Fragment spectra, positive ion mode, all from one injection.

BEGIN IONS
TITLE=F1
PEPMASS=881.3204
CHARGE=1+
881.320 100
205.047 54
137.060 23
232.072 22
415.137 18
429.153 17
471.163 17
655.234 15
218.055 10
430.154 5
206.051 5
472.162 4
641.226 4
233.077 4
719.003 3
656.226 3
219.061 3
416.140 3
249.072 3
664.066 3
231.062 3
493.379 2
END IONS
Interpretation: No annotation. RT = 12.9 min

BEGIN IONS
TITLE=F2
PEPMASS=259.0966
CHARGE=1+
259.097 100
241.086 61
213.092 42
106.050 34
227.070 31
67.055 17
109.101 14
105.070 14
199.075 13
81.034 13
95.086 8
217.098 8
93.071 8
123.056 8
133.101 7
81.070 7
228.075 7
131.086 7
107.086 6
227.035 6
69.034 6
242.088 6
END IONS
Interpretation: Ion formula C15H15O4+; adduct and structure open. Confidence 1.00. RT = 12.9 min.
Peak assignments: 67.055 = C5H7+ (C10H8O4 lost); 69.034 = C4H5O+ (C11H10O3 lost); 81.034 = C5H5O+ (C10H10O3 lost); 81.070 = C6H9+ (C9H6O4 lost); 93.071 = C7H9+ (C8H6O4 lost); 95.086 = C7H11+ (C8H4O4 lost); 105.070 = C8H9+ (C7H6O4 lost); 107.086 = C8H11+ (C7H4O4 lost); 131.086 = C10H11+ (C5H4O4 lost); 213.092 = C14H13O2+ (CH2O2 lost); 227.070 = C14H11O3+ (CH4O lost); 241.086 = C15H13O3+ (H2O lost); 259.097 = C15H15O4+ (precursor)

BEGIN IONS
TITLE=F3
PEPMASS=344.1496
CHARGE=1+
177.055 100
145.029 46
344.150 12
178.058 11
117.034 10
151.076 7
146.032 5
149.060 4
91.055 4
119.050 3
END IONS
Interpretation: n-feruloyl-3-methoxytyramine, C19H21NO5, [M+H]+, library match (level 2). SMILES N(CCc1ccc(O)c(OC)c1)=C(O)C=Cc1ccc(O)c(OC)c1. RT = 12.9 min.
Peak assignments: 117.034 = C8H5O+; 119.050 = C8H7O+; 145.029 = C9H5O2+ (C10H17NO3 lost); 149.060 = C9H9O2+ (C10H13NO3 lost); 151.076 = C9H11O2+ (C10H11NO3 lost); 177.055 = C10H9O3+ (C9H13NO2 lost); 344.150 = C19H22NO5+ (precursor)

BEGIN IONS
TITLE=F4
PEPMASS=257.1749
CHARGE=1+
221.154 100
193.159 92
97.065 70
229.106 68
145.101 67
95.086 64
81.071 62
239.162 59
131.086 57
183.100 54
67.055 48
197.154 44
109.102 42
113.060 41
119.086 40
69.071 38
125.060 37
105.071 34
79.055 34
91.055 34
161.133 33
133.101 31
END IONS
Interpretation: Ion C14H25O4+, likely [M+H]+ of C14H24O4; structure open. Confidence 0.89. RT = 12.9 min.
Peak assignments: 67.055 = C5H7+ (C9H18O4 lost); 69.071 = C5H9+ (C9H16O4 lost); 79.055 = C6H7+ (C8H18O4 lost); 81.071 = C6H9+ (C8H16O4 lost); 91.055 = C7H7+ (C7H18O4 lost); 95.086 = C7H11+ (C7H14O4 lost); 97.065 = C6H9O+ (C8H16O3 lost); 105.071 = C8H9+ (C6H16O4 lost); 109.102 = C8H13+ (C6H12O4 lost); 113.060 = C6H9O2+ (C8H16O2 lost); 119.086 = C9H11+ (C5H14O4 lost); 125.060 = C7H9O2+ (C7H16O2 lost); 131.086 = C10H11+ (C4H14O4 lost); 133.101 = C10H13+ (C4H12O4 lost); 145.101 = C11H13+ (C3H12O4 lost); 161.133 = C12H17+ (C2H8O4 lost); 193.159 = C13H21O+ (CH2O2 + H2O lost); 197.154 = C12H21O2+ (C2H4O2 lost); 221.154 = C14H21O2+ (2 H2O lost)

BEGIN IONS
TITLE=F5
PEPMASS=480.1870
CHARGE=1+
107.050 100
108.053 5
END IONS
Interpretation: Unknown. RT = 13.0 min

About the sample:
Source: Cyrtopodium glutiniferum
Mass spectrometer: Q Exactive Plus
Preparation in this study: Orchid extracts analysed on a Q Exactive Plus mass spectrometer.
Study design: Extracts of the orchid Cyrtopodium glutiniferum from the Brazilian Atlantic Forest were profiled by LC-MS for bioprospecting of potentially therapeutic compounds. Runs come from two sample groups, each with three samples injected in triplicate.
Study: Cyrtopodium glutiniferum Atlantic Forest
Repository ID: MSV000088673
